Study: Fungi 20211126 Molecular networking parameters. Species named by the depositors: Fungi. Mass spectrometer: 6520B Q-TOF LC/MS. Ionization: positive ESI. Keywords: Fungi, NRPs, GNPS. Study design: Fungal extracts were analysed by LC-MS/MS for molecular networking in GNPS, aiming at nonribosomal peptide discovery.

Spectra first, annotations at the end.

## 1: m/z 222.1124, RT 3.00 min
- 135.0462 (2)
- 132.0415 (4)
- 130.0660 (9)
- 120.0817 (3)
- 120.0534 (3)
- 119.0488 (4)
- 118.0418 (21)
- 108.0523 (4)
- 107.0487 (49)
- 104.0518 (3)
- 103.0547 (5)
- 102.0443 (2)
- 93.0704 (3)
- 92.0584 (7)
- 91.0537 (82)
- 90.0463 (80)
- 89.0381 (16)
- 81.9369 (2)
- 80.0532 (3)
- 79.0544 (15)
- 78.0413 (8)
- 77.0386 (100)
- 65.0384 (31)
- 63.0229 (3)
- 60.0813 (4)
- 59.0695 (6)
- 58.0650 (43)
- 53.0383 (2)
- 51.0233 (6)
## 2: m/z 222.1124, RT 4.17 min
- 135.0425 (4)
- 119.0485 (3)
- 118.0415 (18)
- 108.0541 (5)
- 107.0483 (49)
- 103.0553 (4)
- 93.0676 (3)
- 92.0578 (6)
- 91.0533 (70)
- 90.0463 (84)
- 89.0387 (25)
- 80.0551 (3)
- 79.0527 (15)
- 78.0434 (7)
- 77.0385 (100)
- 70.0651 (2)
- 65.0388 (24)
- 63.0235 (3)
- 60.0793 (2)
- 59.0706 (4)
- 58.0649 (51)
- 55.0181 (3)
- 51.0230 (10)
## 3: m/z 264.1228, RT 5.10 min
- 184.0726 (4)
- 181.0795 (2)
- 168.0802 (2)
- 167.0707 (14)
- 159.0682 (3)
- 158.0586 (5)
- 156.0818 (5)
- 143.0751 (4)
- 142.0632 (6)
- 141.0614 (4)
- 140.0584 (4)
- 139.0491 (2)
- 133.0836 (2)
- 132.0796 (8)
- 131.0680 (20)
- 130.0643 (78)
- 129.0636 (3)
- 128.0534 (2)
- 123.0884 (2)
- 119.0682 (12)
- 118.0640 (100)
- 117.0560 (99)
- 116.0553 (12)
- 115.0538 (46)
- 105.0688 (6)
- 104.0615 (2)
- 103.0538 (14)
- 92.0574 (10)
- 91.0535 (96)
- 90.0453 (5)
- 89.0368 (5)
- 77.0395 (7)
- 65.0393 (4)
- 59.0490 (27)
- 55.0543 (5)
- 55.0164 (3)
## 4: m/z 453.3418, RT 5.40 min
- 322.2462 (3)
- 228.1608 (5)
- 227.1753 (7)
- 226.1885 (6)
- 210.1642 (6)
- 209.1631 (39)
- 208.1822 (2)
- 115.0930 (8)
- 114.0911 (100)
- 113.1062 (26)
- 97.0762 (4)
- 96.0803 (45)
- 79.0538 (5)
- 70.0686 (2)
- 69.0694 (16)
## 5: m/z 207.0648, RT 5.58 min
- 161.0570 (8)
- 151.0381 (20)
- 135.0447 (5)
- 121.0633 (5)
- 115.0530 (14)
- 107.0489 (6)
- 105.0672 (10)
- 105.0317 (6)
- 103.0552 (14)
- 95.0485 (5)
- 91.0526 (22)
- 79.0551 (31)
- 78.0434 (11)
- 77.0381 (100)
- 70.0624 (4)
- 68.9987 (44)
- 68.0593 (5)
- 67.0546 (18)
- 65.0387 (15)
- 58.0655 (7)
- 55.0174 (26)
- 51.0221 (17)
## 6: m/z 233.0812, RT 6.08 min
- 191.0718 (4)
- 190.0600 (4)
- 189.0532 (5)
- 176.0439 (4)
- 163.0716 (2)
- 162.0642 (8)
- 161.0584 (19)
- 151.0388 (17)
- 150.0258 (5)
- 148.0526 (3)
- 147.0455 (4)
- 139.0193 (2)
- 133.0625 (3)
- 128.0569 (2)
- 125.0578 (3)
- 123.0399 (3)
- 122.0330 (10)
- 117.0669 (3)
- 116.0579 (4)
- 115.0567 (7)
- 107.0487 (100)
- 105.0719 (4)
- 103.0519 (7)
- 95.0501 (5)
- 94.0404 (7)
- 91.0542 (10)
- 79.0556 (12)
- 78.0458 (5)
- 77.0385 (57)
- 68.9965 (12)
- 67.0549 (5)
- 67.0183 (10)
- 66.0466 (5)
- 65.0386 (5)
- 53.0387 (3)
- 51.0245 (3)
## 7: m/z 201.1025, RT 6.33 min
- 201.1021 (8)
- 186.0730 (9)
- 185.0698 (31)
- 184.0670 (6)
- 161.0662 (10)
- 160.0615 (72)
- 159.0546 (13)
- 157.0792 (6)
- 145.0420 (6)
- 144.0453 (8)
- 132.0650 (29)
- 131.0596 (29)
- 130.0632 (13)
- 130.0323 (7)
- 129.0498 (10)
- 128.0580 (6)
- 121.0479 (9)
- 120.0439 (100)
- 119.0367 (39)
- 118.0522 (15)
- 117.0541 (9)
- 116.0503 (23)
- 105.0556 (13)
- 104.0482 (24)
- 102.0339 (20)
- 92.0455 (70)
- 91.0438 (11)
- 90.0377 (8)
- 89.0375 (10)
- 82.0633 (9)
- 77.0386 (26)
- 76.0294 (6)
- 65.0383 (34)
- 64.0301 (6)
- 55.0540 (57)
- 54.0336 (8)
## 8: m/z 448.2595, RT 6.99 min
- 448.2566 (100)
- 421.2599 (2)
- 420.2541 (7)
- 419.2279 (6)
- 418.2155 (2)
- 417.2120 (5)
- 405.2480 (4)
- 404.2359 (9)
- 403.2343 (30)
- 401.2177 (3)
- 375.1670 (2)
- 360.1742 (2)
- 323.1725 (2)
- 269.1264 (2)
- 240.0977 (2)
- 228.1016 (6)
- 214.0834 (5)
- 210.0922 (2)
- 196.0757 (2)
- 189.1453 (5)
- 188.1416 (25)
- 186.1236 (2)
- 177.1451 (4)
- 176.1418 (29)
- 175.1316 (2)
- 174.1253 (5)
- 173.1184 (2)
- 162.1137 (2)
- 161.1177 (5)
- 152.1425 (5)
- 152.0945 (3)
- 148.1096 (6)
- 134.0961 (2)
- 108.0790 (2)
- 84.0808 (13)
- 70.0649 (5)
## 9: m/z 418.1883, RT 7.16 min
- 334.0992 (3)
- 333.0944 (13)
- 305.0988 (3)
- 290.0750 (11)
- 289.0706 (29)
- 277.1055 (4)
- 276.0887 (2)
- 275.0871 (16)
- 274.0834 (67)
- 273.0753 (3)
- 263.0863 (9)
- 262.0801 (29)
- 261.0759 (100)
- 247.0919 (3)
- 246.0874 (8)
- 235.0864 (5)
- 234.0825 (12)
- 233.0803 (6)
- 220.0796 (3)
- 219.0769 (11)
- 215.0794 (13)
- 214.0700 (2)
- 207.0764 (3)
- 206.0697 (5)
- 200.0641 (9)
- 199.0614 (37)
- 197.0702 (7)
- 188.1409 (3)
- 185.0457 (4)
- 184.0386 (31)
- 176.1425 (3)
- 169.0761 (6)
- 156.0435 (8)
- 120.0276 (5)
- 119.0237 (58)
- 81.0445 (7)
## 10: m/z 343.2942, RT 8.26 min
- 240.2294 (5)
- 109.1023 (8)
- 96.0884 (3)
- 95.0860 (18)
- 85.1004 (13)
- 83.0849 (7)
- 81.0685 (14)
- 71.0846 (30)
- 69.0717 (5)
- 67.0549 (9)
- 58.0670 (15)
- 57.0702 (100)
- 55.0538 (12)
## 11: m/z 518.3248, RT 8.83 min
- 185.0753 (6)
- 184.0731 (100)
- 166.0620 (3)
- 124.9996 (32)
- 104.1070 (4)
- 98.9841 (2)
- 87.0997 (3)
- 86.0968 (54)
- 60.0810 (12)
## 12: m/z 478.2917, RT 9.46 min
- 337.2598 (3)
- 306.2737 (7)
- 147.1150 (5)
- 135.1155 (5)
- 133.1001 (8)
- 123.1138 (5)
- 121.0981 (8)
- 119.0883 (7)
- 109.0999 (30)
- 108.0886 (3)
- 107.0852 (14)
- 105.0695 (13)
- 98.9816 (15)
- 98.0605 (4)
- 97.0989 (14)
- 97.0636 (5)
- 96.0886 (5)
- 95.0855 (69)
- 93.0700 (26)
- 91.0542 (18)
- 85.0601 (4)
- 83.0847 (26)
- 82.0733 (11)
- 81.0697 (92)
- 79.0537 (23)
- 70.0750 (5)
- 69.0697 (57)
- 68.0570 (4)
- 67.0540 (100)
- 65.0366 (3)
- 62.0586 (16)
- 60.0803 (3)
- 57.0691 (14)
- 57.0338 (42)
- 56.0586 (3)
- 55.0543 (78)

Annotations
1 (222.1124): The ion is C12H16NO3+.
Annotated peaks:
- 130.0660 C9H8N+
- 119.0488 C8H7O+
- 107.0487 C7H7O+
- 103.0547 C8H7+
- 91.0537 C7H7+
- 89.0381 C7H5+
- 79.0544 C6H7+
- 77.0386 C6H5+
- 65.0384 C5H5+
- 58.0650 C3H8N+
- 51.0233 C4H3+
2 (222.1124): The ion is C12H16NO3+.
Annotated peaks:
- 107.0483 C7H7O+
- 103.0553 C8H7+
- 91.0533 C7H7+
- 89.0387 C7H5+
- 77.0385 C6H5+
- 65.0388 C5H5+
- 58.0649 C3H8N+
- 51.0230 C4H3+
3 (264.1228): C14H18NO4+; most likely C14H17NO4 as [M+H]+. No structure assigned.
Annotated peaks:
- 167.0707 C9H11O3+
- 158.0586 C10H8NO+
- 156.0818 C11H10N+
- 132.0796 C9H10N+
- 130.0643 C9H8N+
- 118.0640 C8H8N+
- 115.0538 C9H7+
- 105.0688 C8H9+
- 103.0538 C8H7+
- 91.0535 C7H7+
- 77.0395 C6H5+
- 65.0393 C5H5+
- 59.0490 C3H7O+
- 55.0543 C4H7+
Possible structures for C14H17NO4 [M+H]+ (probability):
- 2-indol-1-yl-6-methyloxane-3,4,5-triol, CC1OC(n2ccc3ccccc32)C(O)C(O)C1O 47%
- something else 53%
4 (453.3418): The ion is C24H45N4O4+. Likely class: Lactams.
Annotated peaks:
- 228.1608 C12H22NO3+
- 227.1753 C12H23N2O2+
- 209.1631 C12H21N2O+
- 114.0911 C6H12NO+
- 113.1062 C6H13N2+
- 96.0803 C6H10N+
- 79.0538 C6H7+
- 69.0694 C5H9+
5 (207.0648): C11H11O4+; most likely C11H10O4 as [M+H]+. No structure assigned.
Annotated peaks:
- 151.0381 C8H7O3+
- 135.0447 C8H7O2+
- 115.0530 C9H7+
- 107.0489 C7H7O+
- 103.0552 C8H7+
- 95.0485 C6H7O+
- 79.0551 C6H7+
- 77.0381 C6H5+
- 67.0546 C5H7+
- 65.0387 C5H5+
- 55.0174 C3H3O+
- 51.0221 C4H3+
Possible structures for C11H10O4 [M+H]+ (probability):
- Cc1ccc2oc(CO)cc(=O)c2c1O 7%
- 7-hydroxy-3-(hydroxymethyl)-5-methylisochromen-1-one, Cc1cc(O)cc2c(=O)oc(CO)cc12 4%
- something else 89%
6 (233.0812): C13H13O4+; most likely C13H12O4 as [M+H]+. No structure assigned. Likely class: Benzopyrans.
Annotated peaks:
- 189.0532 C11H9O3+
- 161.0584 C10H9O2+
- 151.0388 C8H7O3+
- 107.0487 C7H7O+
- 95.0501 C6H7O+
- 91.0542 C7H7+
- 77.0385 C6H5+
- 68.9965 C3HO2+
- 67.0549 C5H7+
- 67.0183 C4H3O+
- 65.0386 C5H5+
7 (201.1025): C12H13N2O+; most likely C12H12N2O as [M+H]+. No structure assigned. Likely class: Diazanaphthalenes.
Annotated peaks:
- 201.1021 C12H13N2O+ precursor
- 185.0698 C11H9N2O+
- 159.0546 C9H7N2O+
- 144.0453 C9H6NO+
- 131.0596 C8H7N2+
- 120.0439 C7H6NO+
- 116.0503 C8H6N+
- 104.0482 C7H6N+
- 102.0339 C7H4N+
- 89.0375 C7H5+
- 77.0386 C6H5+
- 65.0383 C5H5+
- 55.0540 C4H7+
- 54.0336 C3H4N+
Possible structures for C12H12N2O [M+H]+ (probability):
- O=c1c2ccccc2nc2n1CCCC2 21%
- 1-methyl-2,3-dihydro-1H-pyrrolo[2,1-b]quinazolin-9-one, CC1CCc2nc3ccccc3c(=O)n21 5%
- 1,2,3,4-tetrahydropyrido[1,2-a]quinazolin-6-one, O=c1nc2n(c3ccccc13)CCCC2 3%
- something else 71%
8 (448.2595): C27H34N3O3+; most likely C27H33N3O3 as [M+H]+. No structure assigned.
Annotated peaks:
- 448.2566 C27H34N3O3+ precursor
- 403.2343 C26H31N2O2+
- 375.1670 C23H23N2O3+
- 323.1725 C20H23N2O2+
- 269.1264 C16H17N2O2+
- 228.1016 C14H14NO2+
- 210.0922 C14H12NO+
- 196.0757 C13H10NO+
- 188.1416 C13H18N+
- 186.1236 C8H16N3O2+
- 176.1418 C12H18N+
- 161.1177 C8H17O3+
- 152.1425 C10H18N+
- 134.0961 C9H12N+
- 84.0808 C5H10N+
- 70.0649 C4H8N+
Possible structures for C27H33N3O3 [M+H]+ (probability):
- Marcfortine C, CC1(C)C=Cc2c(ccc3c2NC(=O)C32CC34CN5CCCCC5(CC3C2(C)C)C(=O)N4)O1 8%
- CC1CCN2CC34CC5(C(=O)Nc6c5ccc5c6C=CC(C)(C)O5)C(C)(C)C3CC12C(=O)N4 5%
- CC1CCN2CC34Cc5c([nH]c6c7c(ccc56)OC(C)(C)C=CO7)C(C)(C)C3CC12C(=O)N4 4%
- CC1(C)CC(=O)c2c(ccc3c2NC(=O)C32CC34CN5CCCC5(CC3C2(C)C)C(=O)N4)C1 3%
- something else 80%
9 (418.1883): C23H24N5O3+; most likely C23H23N5O3 as [M+H]+. No structure assigned.
Annotated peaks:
- 289.0706 C16H9N4O2+
- 261.0759 C15H9N4O+
- 246.0874 C12H12N3O3+
- 233.0803 C14H9N4+
- 219.0769 C11H11N2O3+
- 206.0697 C13H8N3+
- 199.0614 C10H7N4O+
- 197.0702 C12H9N2O+
- 185.0457 C9H5N4O+
- 184.0386 C11H6NO2+
- 169.0761 C11H9N2+
- 156.0435 C10H6NO+
- 81.0445 C4H5N2+
10 (343.2942): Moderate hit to Lauramidopropyl betaine, CCCCCCCCCCCC(=O)NCCC[N+](C)(C)CC(=O)[O-]; C19H38N2O3 as [M+H]+. The formula is firmer than the structure. Chain, branch and double-bond positions are not determined. Compound class: Carboxylic acids and derivatives.
Annotated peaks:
- 109.1023 C8H13+
- 95.0860 C7H11+
- 85.1004 C6H13+
- 83.0849 C6H11+
- 81.0685 C6H9+
- 71.0846 C5H11+
- 67.0549 C5H7+
- 57.0702 C4H9+
- 55.0538 C4H7+
11 (518.3248): Fragments are those of a lysophosphatidylcholine. Mass fits LPC 18:3, C26H48NO7P, as [M+H]+.
Annotated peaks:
- 184.0731 C5H15NO4P+
- 124.9996 C2H6O4P+
- 86.0968 C5H12N+
- 60.0810 C3H10N+
12 (478.2917): The ion is C23H45NO7P+. Likely class: Glycerophospholipids.
Annotated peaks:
- 135.1155 C10H15+
- 133.1001 C10H13+
- 109.0999 C8H13+
- 107.0852 C8H11+
- 105.0695 C8H9+
- 98.0605 C5H8NO+
- 97.0636 C6H9O+
- 95.0855 C7H11+
- 93.0700 C7H9+
- 91.0542 C7H7+
- 83.0847 C6H11+
- 81.0697 C6H9+
- 79.0537 C6H7+
- 69.0697 C5H9+
- 67.0540 C5H7+
- 57.0691 C4H9+
- 57.0338 C3H5O+
- 55.0543 C4H7+
